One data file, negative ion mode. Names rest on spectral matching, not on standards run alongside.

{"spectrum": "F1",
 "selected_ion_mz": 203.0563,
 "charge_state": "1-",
 "peaks": {"59.014": [0.268, "C2H3O2- (C6H8O4 lost)"],"69.035": [0.416, "C4H5O- (C4H6O5 lost)"],"71.014": [0.465, "C3H3O2- (C5H8O4 lost)"],"79.019": [0.052, "C5H3O- (C3H8O5 lost)"],"85.030": [0.054, "C4H5O2- (C4H6O4 lost)"],"87.009": [0.101, "C3H3O3- (C5H8O3 lost)"],"95.014": [0.053, "C5H3O2- (C3H8O4 lost)"],"95.050": [0.167, "C6H7O- (C2H4O5 lost)"],"97.030": [0.499, "C5H5O2- (C3H6O4 lost)"],"97.066": [0.333, "C6H9O- (C2H2O5 lost)"],"113.025": [0.640, "C5H5O3- (C3H6O3 lost)"],"115.077": [0.459, "C6H11O2- (C2O4 lost)"],"125.024": [0.430, "C6H5O3- (C2H6O3 lost)"],"141.020": [0.159, "C6H5O4- (C2H6O2 lost)"],"141.056": [1.000, "C7H9O3- (CH2O3 lost)"],"159.066": [0.066, "C7H11O4- (CO2 lost)"],"185.046": [0.945, "C8H9O5- (H2O lost)"],"203.056": [0.444, "C8H11O6- (precursor)"]}}
-> Likely formula C8H12O6 ([M-H]-, ion C8H11O6-). Collision energy 27.5.
Possible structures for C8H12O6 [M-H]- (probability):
0.18 pentane-1,3,5-tricarboxylic acid, O=C(O)CCC(CCC(=O)O)C(=O)O
0.82 other

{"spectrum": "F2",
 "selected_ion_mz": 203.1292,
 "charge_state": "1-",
 "peaks": {"59.014": [0.077, "C2H3O2- (C8H16O2 lost)"],"127.113": [0.179, "C8H15O- (C2H4O3 lost)"],"129.020": 0.031,"155.108": [0.133, "C9H15O2- (CH4O2 lost)"],"157.124": [0.548, "C9H17O2- (CH2O2 lost)"],"203.129": [1.000, "C10H19O4- (precursor)"]}}
-> Composition C10H19O4-; not identified further. Collision energy 27.5.

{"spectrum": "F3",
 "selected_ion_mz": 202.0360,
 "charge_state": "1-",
 "peaks": {"59.014": [1.000, "C2H3O2- (C5H5NO4 lost)"],"71.014": [0.096, "C3H3O2- (C4H5NO4 lost)"],"72.993": [0.051, "C2HO3- (C5H7NO3 lost)"],"75.009": [0.071, "C2H3O3- (C5H5NO3 lost)"],"84.009": [0.041, "C3H2NO2- (C4H6O4 lost)"],"99.009": [0.070, "C4H3O3- (C3H5NO3 lost)"],"100.041": [0.053, "C4H6NO2- (C3H2O4 lost)"],"100.988": [0.063, "C3HO4- (C4H7NO2 lost)"],"109.989": [0.058, "C4NO3- (C3H8O3 lost)"],"112.988": [0.282, "C4HO4- (C3H7NO2 lost)"],"115.004": [0.804, "C4H3O4- (C3H5NO2 lost)"],"116.072": 0.092,"117.019": [0.077, "C4H5O4- (C3H3NO2 lost)"],"140.072": 0.044,"142.015": [0.300, "C5H4NO4- (C2H4O2 lost)"],"156.030": [0.040, "C6H6NO4- (CH2O2 lost)"]}}
-> Composition C7H8NO6-; not identified further. Collision energy 27.5.

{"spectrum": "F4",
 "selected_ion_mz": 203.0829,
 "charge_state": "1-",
 "peaks": {"72.009": [0.181, "C2H2NO2- (C9H9N lost)"],"74.025": [0.283, "C2H4NO2- glycinate"],"116.051": [1.000, "C8H6N- (piece *c1c[nH]c2ccccc12)"],"142.066": [0.282, "C10H8N- (CH3NO2 lost)"],"159.093": [0.141, "C10H11N2- (CO2 lost)"],"203.083": [0.540, "C11H11N2O2- (precursor)"]}}
-> C11H12N2O2, seen as [M-H]-. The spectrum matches Tryptophan, c1[nH]c2ccccc2c1CC(N)C(=O)O (MSI level 2). Belongs to Organoheterocyclic compounds / Indoles and derivatives. Collision energy 27.5.

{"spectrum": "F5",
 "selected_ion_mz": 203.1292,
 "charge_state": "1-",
 "peaks": {"127.113": [0.180, "C8H15O- (C2H4O3 lost)"],"155.108": [0.114, "C9H15O2- (CH4O2 lost)"],"157.124": [0.550, "C9H17O2- (CH2O2 lost)"],"203.129": [1.000, "C10H19O4- (precursor)"]}}
-> Composition C10H19O4-; not identified further. Collision energy 27.5.

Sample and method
Organism listed for the study: Prunus persica
Mass spectrometer: Q Exactive
Title: Reference metabolome of Prunus persica, several tissues, redundant spectra removed
